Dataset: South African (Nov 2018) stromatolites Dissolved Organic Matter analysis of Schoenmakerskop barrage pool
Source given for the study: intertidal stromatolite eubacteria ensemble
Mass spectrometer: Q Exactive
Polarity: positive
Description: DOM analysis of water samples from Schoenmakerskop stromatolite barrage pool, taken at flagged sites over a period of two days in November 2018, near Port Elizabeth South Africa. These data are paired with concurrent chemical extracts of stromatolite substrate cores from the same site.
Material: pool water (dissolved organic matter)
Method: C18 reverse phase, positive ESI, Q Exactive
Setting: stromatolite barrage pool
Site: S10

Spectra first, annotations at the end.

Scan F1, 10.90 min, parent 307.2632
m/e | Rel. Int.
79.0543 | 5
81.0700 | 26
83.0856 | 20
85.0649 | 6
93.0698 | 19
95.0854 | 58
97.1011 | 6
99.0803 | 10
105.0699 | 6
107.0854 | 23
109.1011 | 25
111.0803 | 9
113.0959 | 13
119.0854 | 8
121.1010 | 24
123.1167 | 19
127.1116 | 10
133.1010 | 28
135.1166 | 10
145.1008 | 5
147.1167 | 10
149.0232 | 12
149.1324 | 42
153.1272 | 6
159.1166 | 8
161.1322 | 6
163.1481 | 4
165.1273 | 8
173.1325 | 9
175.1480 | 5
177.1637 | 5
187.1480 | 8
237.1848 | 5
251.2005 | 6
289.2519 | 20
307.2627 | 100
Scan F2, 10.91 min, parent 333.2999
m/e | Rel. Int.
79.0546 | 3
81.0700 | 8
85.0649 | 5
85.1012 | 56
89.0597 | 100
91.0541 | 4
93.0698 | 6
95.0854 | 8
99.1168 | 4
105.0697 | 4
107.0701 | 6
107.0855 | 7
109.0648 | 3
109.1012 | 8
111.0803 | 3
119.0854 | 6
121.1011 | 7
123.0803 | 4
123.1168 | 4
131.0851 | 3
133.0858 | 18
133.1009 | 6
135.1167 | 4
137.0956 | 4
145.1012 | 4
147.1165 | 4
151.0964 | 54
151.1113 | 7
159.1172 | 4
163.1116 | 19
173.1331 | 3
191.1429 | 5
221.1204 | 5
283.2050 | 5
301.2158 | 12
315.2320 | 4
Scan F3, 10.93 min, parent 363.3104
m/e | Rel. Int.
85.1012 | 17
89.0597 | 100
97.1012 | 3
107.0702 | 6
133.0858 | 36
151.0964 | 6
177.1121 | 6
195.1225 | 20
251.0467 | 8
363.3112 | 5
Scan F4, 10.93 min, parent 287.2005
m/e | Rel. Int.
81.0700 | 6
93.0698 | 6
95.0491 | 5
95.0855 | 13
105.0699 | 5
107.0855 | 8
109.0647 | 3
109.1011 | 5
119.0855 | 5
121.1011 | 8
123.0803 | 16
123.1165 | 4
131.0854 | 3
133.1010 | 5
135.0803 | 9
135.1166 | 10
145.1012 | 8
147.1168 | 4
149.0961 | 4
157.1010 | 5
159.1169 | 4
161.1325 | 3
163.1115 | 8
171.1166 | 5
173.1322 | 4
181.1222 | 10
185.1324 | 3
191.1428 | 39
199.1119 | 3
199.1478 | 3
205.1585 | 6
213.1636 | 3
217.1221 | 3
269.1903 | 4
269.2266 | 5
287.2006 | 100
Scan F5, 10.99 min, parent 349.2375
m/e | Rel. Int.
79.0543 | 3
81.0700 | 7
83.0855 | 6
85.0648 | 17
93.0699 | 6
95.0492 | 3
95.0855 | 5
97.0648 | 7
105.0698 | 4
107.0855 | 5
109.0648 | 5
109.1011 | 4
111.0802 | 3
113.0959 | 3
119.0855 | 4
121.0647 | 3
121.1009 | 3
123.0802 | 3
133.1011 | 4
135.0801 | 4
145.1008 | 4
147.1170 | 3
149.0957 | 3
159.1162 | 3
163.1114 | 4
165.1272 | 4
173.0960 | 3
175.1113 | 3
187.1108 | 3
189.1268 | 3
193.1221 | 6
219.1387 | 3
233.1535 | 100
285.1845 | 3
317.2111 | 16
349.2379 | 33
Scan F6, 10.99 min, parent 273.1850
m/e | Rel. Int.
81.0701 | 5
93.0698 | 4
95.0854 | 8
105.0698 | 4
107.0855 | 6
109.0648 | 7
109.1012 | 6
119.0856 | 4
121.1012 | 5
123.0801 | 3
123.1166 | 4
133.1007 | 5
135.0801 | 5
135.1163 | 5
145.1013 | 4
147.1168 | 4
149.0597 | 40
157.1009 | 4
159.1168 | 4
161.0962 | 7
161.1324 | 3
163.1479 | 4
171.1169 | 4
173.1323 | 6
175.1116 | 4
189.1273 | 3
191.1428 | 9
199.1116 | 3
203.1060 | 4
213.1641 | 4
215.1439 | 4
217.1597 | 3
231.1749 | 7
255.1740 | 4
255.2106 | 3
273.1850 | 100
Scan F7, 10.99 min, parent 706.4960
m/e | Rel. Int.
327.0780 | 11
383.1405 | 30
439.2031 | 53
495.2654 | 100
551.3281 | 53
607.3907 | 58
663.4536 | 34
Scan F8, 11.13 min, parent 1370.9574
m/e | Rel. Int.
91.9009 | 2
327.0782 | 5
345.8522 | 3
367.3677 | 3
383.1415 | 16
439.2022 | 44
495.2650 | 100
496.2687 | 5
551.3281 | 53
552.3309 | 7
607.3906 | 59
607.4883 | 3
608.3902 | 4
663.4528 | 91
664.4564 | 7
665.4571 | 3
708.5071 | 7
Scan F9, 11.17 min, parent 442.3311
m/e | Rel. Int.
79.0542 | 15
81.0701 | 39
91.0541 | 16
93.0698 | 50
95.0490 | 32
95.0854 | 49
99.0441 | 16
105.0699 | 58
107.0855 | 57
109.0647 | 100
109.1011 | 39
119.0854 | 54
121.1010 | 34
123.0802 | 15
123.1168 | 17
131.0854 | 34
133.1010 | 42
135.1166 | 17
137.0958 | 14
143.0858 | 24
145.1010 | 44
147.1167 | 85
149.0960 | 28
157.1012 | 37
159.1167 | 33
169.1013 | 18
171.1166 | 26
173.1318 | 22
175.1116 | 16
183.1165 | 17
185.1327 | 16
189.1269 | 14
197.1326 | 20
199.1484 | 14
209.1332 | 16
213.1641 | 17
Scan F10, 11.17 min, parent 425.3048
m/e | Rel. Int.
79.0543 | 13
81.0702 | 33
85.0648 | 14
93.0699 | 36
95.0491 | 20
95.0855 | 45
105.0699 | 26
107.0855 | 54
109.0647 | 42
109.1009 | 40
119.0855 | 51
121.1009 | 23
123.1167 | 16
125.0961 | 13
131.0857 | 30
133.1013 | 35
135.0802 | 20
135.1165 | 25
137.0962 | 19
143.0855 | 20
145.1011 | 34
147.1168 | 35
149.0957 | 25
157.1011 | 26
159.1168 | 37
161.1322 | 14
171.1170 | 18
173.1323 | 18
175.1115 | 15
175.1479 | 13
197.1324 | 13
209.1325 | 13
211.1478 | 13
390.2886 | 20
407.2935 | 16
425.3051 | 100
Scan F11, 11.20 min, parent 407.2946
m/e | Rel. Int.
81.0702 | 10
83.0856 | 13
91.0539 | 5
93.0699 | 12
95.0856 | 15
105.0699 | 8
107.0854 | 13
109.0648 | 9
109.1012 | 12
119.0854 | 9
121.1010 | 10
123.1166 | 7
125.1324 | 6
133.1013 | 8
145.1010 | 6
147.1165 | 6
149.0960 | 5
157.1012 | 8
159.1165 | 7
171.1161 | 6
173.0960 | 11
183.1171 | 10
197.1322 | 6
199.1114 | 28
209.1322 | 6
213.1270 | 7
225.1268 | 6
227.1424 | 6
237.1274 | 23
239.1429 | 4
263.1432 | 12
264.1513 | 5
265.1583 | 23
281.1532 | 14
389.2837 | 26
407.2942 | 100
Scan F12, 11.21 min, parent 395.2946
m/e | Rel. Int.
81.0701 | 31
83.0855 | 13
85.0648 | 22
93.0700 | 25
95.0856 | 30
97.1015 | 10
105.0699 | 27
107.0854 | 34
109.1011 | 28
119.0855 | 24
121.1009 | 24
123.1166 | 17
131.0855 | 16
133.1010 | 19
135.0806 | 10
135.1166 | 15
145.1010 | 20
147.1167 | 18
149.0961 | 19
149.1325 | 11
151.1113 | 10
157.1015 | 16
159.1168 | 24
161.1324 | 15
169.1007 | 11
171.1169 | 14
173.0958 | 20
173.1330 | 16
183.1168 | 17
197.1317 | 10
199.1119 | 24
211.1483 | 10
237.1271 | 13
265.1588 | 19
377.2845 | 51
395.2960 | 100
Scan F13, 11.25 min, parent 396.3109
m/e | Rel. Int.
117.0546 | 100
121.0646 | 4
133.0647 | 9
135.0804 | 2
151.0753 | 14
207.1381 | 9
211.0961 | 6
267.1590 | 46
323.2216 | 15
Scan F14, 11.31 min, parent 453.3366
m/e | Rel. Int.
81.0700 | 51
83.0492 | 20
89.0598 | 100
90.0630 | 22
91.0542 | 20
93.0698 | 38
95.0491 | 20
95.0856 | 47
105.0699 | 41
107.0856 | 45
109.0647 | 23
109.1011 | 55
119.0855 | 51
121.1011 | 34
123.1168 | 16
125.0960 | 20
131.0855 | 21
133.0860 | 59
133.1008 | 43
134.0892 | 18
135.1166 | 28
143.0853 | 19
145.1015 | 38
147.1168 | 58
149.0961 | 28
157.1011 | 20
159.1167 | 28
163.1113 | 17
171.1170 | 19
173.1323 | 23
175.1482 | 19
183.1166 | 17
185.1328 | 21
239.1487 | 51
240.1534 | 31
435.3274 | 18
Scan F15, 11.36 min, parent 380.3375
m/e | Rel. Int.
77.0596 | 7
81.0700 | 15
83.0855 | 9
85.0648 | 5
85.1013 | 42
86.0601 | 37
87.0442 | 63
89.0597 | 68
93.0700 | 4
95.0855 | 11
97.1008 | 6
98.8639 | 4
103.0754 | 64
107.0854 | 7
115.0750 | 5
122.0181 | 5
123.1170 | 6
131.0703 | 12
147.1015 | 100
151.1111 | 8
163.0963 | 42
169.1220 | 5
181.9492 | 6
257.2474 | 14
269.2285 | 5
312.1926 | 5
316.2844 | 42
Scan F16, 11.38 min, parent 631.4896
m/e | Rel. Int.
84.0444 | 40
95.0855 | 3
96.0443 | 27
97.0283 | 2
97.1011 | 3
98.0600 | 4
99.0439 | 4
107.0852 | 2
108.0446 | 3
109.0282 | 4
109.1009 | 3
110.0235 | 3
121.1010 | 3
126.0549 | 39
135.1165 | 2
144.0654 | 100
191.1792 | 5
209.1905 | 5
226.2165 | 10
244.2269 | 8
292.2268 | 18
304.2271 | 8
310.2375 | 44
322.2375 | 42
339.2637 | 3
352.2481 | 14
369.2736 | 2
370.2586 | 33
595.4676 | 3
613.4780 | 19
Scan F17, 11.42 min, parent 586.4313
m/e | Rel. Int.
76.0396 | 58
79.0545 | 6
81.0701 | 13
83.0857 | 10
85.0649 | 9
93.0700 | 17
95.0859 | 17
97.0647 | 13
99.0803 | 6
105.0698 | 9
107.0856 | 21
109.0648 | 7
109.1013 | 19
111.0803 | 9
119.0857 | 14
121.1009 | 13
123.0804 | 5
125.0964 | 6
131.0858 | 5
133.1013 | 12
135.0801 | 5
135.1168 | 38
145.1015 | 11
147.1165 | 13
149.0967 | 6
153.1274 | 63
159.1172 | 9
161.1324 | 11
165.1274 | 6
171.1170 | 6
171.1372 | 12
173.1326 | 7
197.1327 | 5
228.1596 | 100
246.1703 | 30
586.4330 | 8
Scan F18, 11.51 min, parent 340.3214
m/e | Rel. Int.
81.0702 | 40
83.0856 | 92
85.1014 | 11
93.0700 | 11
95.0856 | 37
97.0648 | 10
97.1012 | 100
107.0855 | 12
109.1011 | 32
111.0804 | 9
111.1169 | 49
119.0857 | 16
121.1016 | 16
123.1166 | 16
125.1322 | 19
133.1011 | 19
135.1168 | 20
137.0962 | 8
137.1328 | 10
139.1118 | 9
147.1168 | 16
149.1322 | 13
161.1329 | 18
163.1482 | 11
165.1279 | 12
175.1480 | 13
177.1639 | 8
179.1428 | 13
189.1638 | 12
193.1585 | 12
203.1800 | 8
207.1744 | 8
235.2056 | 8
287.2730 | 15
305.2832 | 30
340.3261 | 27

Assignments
F1 (307.2632): Ion C20H35O2+, likely [M+H]+ of C20H34O2; structure open. Confidence 0.84.
Peak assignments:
  79.0543 = C6H7+
  81.0700 = C6H9+
  83.0856 = C6H11+
  85.0649 = C5H9O+
  93.0698 = C7H9+
  95.0854 = C7H11+
  97.1011 = C7H13+
  99.0803 = C6H11O+
  105.0699 = C8H9+
  107.0854 = C8H11+
  109.1011 = C8H13+
  111.0803 = C7H11O+
  113.0959 = C7H13O+
  119.0854 = C9H11+
  123.1167 = C9H15+
  127.1116 = C8H15O+
  133.1010 = C10H13+
  135.1166 = C10H15+
  145.1008 = C11H13+
  147.1167 = C11H15+
  149.1324 = C11H17+
  153.1272 = C10H17O+
  159.1166 = C12H15+
  161.1322 = C12H17+
  163.1481 = C12H19+
  165.1273 = C11H17O+
  175.1480 = C13H19+
  177.1637 = C13H21+
  237.1848 = C15H25O2+
  251.2005 = C16H27O2+
  289.2519 = C20H33O+
  307.2627 = precursor
F2 (333.2999): Ion C19H41O4+, likely [M+H]+ of C19H40O4; structure open. Likely class: Organooxygen compounds.
Peak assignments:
  81.0700 = C6H9+
  85.0649 = C5H9O+
  85.1012 = C6H13+
  91.0541 = C7H7+
  93.0698 = C7H9+
  95.0854 = C7H11+
  105.0697 = C8H9+
  107.0701 = C4H11O3+
  107.0855 = C8H11+
  109.1012 = C8H13+
  119.0854 = C9H11+
  123.0803 = C8H11O+
  123.1168 = C9H15+
  133.1009 = C10H13+
  135.1167 = C10H15+
  137.0956 = C9H13O+
  147.1165 = C11H15+
  151.0964 = C6H15O4+
  151.1113 = C10H15O+
Possible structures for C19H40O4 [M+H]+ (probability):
  2-[2-(2-tridecoxyethoxy)ethoxy]ethanol, CCCCCCCCCCCCCOCCOCCOCCO, p=51%
  other, p=49%
F3 (363.3104): The ion is C20H43O5+. Likely class: Organooxygen compounds.
Peak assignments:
  85.1012 = C6H13+
  107.0702 = C4H11O3+
  151.0964 = C6H15O4+
  195.1225 = C8H19O5+
  363.3112 = precursor
F4 (287.2005): The ion is C19H27O2+. Confidence 1.00.
Peak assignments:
  81.0700 = C6H9+
  93.0698 = C7H9+
  95.0491 = C6H7O+
  95.0855 = C7H11+
  105.0699 = C8H9+
  107.0855 = C8H11+
  109.0647 = C7H9O+
  109.1011 = C8H13+
  119.0855 = C9H11+
  123.0803 = C8H11O+
  123.1165 = C9H15+
  131.0854 = C10H11+
  133.1010 = C10H13+
  135.0803 = C9H11O+
  135.1166 = C10H15+
  145.1012 = C11H13+
  147.1168 = C11H15+
  149.0961 = C10H13O+
  157.1010 = C12H13+
  159.1169 = C12H15+
  161.1325 = C12H17+
  163.1115 = C11H15O+
  171.1166 = C13H15+
  173.1322 = C13H17+
  181.1222 = C11H17O2+
  185.1324 = C14H17+
  191.1428 = C13H19O+
  199.1119 = C14H15O+
  199.1478 = C15H19+
  205.1585 = C14H21O+
  213.1636 = C16H21+
  217.1221 = C14H17O2+
  269.1903 = C19H25O+
  287.2006 = precursor
F5 (349.2375): Ion C21H33O4+, likely [M+H]+ of C21H32O4; structure open.
Peak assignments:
  81.0700 = C6H9+
  83.0855 = C6H11+
  85.0648 = C5H9O+
  93.0699 = C7H9+
  95.0855 = C7H11+
  97.0648 = C6H9O+
  107.0855 = C8H11+
  109.0648 = C7H9O+
  119.0855 = C9H11+
  135.0801 = C9H11O+
  193.1221 = C12H17O2+
  233.1535 = C15H21O2+
  317.2111 = C20H29O3+
  349.2379 = precursor
F6 (273.1850): The ion is C18H25O2+. Confidence 0.99.
Peak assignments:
  81.0701 = C6H9+
  93.0698 = C7H9+
  95.0854 = C7H11+
  105.0698 = C8H9+
  107.0855 = C8H11+
  109.0648 = C7H9O+
  109.1012 = C8H13+
  119.0856 = C9H11+
  123.0801 = C8H11O+
  123.1166 = C9H15+
  133.1007 = C10H13+
  135.0801 = C9H11O+
  135.1163 = C10H15+
  145.1013 = C11H13+
  147.1168 = C11H15+
  149.0597 = C9H9O2+
  157.1009 = C12H13+
  159.1168 = C12H15+
  161.0962 = C11H13O+
  161.1324 = C12H17+
  163.1479 = C12H19+
  171.1169 = C13H15+
  173.1323 = C13H17+
  175.1116 = C12H15O+
  189.1273 = C13H17O+
  191.1428 = C13H19O+
  199.1116 = C14H15O+
  203.1060 = C13H15O2+
  213.1641 = C16H21+
  215.1439 = C15H19O+
  231.1749 = C16H23O+
  255.1740 = C18H23O+
  273.1850 = precursor
F7 (706.4960): Not annotated.
F8 (1370.9574): Not annotated.
F9 (442.3311): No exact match. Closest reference: FA 22:6 amide of glycine ([M+H]+ 386.2690), shifted by +56.0626 (+C4H8). Formula C28H43NO3, [M+H]+. The scaffold is a hypothesis.
Peak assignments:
  79.0542 = C6H7+
  81.0701 = C6H9+
  91.0541 = C7H7+
  93.0698 = C7H9+
  95.0490 = C6H7O+
  95.0854 = C7H11+
  105.0699 = C8H9+
  107.0855 = C8H11+
  109.1011 = C8H13+
  119.0854 = C9H11+
  123.1168 = C9H15+
  131.0854 = C10H11+
  133.1010 = C10H13+
  135.1166 = C10H15+
  143.0858 = C11H11+
  145.1010 = C11H13+
  147.1167 = C11H15+
  149.0960 = C10H13O+
  157.1012 = C12H13+
  159.1167 = C12H15+
  169.1013 = C13H13+
  171.1166 = C13H15+
  173.1318 = C13H17+
  183.1165 = C14H15+
  185.1327 = C14H17+
  197.1326 = C15H17+
  199.1484 = C15H19+
  209.1332 = C16H17+
  213.1641 = C16H21+
F10 (425.3048): The ion is C28H41O3+.
Peak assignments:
  79.0543 = C6H7+
  81.0702 = C6H9+
  85.0648 = C5H9O+
  93.0699 = C7H9+
  95.0491 = C6H7O+
  95.0855 = C7H11+
  105.0699 = C8H9+
  107.0855 = C8H11+
  109.0647 = C7H9O+
  109.1009 = C8H13+
  119.0855 = C9H11+
  123.1167 = C9H15+
  125.0961 = C8H13O+
  131.0857 = C10H11+
  133.1013 = C10H13+
  135.0802 = C9H11O+
  135.1165 = C10H15+
  137.0962 = C9H13O+
  143.0855 = C11H11+
  145.1011 = C11H13+
  147.1168 = C11H15+
  149.0957 = C10H13O+
  157.1011 = C12H13+
  159.1168 = C12H15+
  161.1322 = C12H17+
  171.1170 = C13H15+
  173.1323 = C13H17+
  175.1115 = C12H15O+
  175.1479 = C13H19+
  197.1324 = C15H17+
  209.1325 = C16H17+
  211.1478 = C16H19+
  407.2935 = C28H39O2+
  425.3051 = precursor
F11 (407.2946): The ion is C28H39O2+.
Peak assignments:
  81.0702 = C6H9+
  83.0856 = C6H11+
  91.0539 = C7H7+
  93.0699 = C7H9+
  95.0856 = C7H11+
  105.0699 = C8H9+
  107.0854 = C8H11+
  109.0648 = C7H9O+
  109.1012 = C8H13+
  119.0854 = C9H11+
  123.1166 = C9H15+
  125.1324 = C9H17+
  133.1013 = C10H13+
  145.1010 = C11H13+
  147.1165 = C11H15+
  149.0960 = C10H13O+
  157.1012 = C12H13+
  159.1165 = C12H15+
  171.1161 = C13H15+
  173.0960 = C12H13O+
  183.1171 = C14H15+
  197.1322 = C15H17+
  199.1114 = C14H15O+
  209.1322 = C16H17+
  213.1270 = C15H17O+
  225.1268 = C16H17O+
  227.1424 = C16H19O+
  237.1274 = C17H17O+
  239.1429 = C17H19O+
  263.1432 = C19H19O+
  264.1513 = C19H20O+•
  265.1583 = C19H21O+
  281.1532 = C19H21O2+
  389.2837 = C28H37O+
  407.2942 = precursor
F12 (395.2946): The ion is C27H39O2+. Confidence 1.00.
Peak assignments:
  81.0701 = C6H9+
  83.0855 = C6H11+
  85.0648 = C5H9O+
  93.0700 = C7H9+
  95.0856 = C7H11+
  97.1015 = C7H13+
  105.0699 = C8H9+
  107.0854 = C8H11+
  109.1011 = C8H13+
  119.0855 = C9H11+
  123.1166 = C9H15+
  131.0855 = C10H11+
  133.1010 = C10H13+
  135.0806 = C9H11O+
  135.1166 = C10H15+
  145.1010 = C11H13+
  147.1167 = C11H15+
  149.0961 = C10H13O+
  149.1325 = C11H17+
  151.1113 = C10H15O+
  157.1015 = C12H13+
  159.1168 = C12H15+
  161.1324 = C12H17+
  169.1007 = C13H13+
  171.1169 = C13H15+
  173.0958 = C12H13O+
  173.1330 = C13H17+
  183.1168 = C14H15+
  197.1317 = C15H17+
  199.1119 = C14H15O+
  211.1483 = C16H19+
  237.1271 = C17H17O+
  265.1588 = C19H21O+
  377.2845 = C27H37O+
  395.2960 = precursor
F13 (396.3109): The ion is C23H42NO4+. Likely class: Benzene and substituted derivatives.
Peak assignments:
  117.0546 = C5H9O3+
  121.0646 = C8H9O+
  133.0647 = C9H9O+
  151.0753 = C9H11O2+
  207.1381 = C13H19O2+
  211.0961 = C11H15O4+
  267.1590 = C15H23O4+
  323.2216 = C19H31O4+
F14 (453.3366): The ion is C30H45O3+. Confidence 1.00.
Peak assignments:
  81.0700 = C6H9+
  83.0492 = C5H7O+
  91.0542 = C7H7+
  93.0698 = C7H9+
  95.0491 = C6H7O+
  95.0856 = C7H11+
  105.0699 = C8H9+
  107.0856 = C8H11+
  109.0647 = C7H9O+
  109.1011 = C8H13+
  119.0855 = C9H11+
  123.1168 = C9H15+
  125.0960 = C8H13O+
  131.0855 = C10H11+
  133.1008 = C10H13+
  135.1166 = C10H15+
  143.0853 = C11H11+
  145.1015 = C11H13+
  147.1168 = C11H15+
  149.0961 = C10H13O+
  157.1011 = C12H13+
  159.1167 = C12H15+
  163.1113 = C11H15O+
  171.1170 = C13H15+
  173.1323 = C13H17+
  175.1482 = C13H19+
  183.1166 = C14H15+
  185.1328 = C14H17+
Possible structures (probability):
  C=C1C(=CC=C2CCCC3(C)C2CCC3C(C)C=CC=CC=CC(C)(C)O)CC(O)CC1O as [M+H]+, p=7%
  CC(C=CC=C(C)C=CC1C(C)(C)CC(O)CC1(C)O)=CC=CC=C(C)C=CC=C(C)CO as [M+H]+ (in silico), p=5%
  enoxolone, CC1(C(=O)O)CCC2(C)CCC3(C)C(=CC(=O)C4C5(C)CCC(O)C(C)(C)C5CCC43C)C2C1 as [M+H-H2O]+, p=4%
  other, p=84%
F15 (380.3375): The ion is C20H46NO5+. Likely class: Organooxygen compounds. Confidence 0.98.
Peak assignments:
  77.0596 = C3H9O2+
  81.0700 = C6H9+
  83.0855 = C6H11+
  85.0648 = C5H9O+
  85.1013 = C6H13+
  87.0442 = C4H7O2+
  93.0700 = C7H9+
  95.0855 = C7H11+
  97.1008 = C7H13+
  103.0754 = C5H11O2+
  107.0854 = C8H11+
  115.0750 = C6H11O2+
  123.1170 = C9H15+
  131.0703 = C6H11O3+
  147.1015 = C7H15O3+
  151.1111 = C10H15O+
  163.0963 = C7H15O4+
  169.1220 = C10H17O2+
  316.2844 = C18H38NO3+
F16 (631.4896): Ion C34H67N2O8+, likely [M+H]+ of C34H66N2O8; structure open. Confidence 0.86.
Peak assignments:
  84.0444 = C4H6NO+
  96.0443 = C5H6NO+
  126.0549 = C6H8NO2+
  144.0654 = C6H10NO3+
  191.1792 = C14H23+
  209.1905 = C14H25O+
  226.2165 = C14H28NO+
  244.2269 = C14H30NO2+
  292.2268 = C18H30NO2+
  304.2271 = C19H30NO2+
  310.2375 = C18H32NO3+
  322.2375 = C19H32NO3+
  370.2586 = C20H36NO5+
  613.4780 = C34H65N2O7+
Possible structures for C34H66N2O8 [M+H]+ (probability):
  CCCCCCCCCCCC(O)CC(=O)NC(C=O)C(NC(=O)CC(O)CCCCCCCCCCC)C(O)C(O)CO, p=15%
  CCCCCCCCCCCC(O)CC(=O)NC1C(O)OC(CO)C(O)C1NC(=O)CC(O)CCCCCCCCCCC (in silico), p=6%
  other, p=79%
F17 (586.4313): The ion is C32H60NO8+. Likely class: Carboxylic acids and derivatives. Confidence 0.94.
Peak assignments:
  76.0396 = C2H6NO2+
  79.0545 = C6H7+
  81.0701 = C6H9+
  83.0857 = C6H11+
  85.0649 = C5H9O+
  93.0700 = C7H9+
  95.0859 = C7H11+
  97.0647 = C6H9O+
  99.0803 = C6H11O+
  105.0698 = C8H9+
  107.0856 = C8H11+
  109.0648 = C7H9O+
  109.1013 = C8H13+
  111.0803 = C7H11O+
  119.0857 = C9H11+
  123.0804 = C8H11O+
  125.0964 = C8H13O+
  131.0858 = C10H11+
  133.1013 = C10H13+
  135.0801 = C9H11O+
  135.1168 = C10H15+
  145.1015 = C11H13+
  147.1165 = C11H15+
  149.0967 = C10H13O+
  153.1274 = C10H17O+
  159.1172 = C12H15+
  161.1324 = C12H17+
  165.1274 = C11H17O+
  171.1170 = C13H15+
  171.1372 = C10H19O2+
  173.1326 = C13H17+
  197.1327 = C15H17+
  228.1596 = C12H22NO3+
  246.1703 = C12H24NO4+
  586.4330 = precursor
F18 (340.3214): The ion is C21H42NO2+.
Peak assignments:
  81.0702 = C6H9+
  83.0856 = C6H11+
  85.1014 = C6H13+
  93.0700 = C7H9+
  95.0856 = C7H11+
  97.0648 = C6H9O+
  97.1012 = C7H13+
  107.0855 = C8H11+
  109.1011 = C8H13+
  111.0804 = C7H11O+
  111.1169 = C8H15+
  119.0857 = C9H11+
  123.1166 = C9H15+
  125.1322 = C9H17+
  133.1011 = C10H13+
  135.1168 = C10H15+
  137.0962 = C9H13O+
  137.1328 = C10H17+
  139.1118 = C9H15O+
  147.1168 = C11H15+
  149.1322 = C11H17+
  161.1329 = C12H17+
  163.1482 = C12H19+
  165.1279 = C11H17O+
  175.1480 = C13H19+
  177.1639 = C13H21+
  179.1428 = C12H19O+
  287.2730 = C21H35+
  305.2832 = C21H37O+
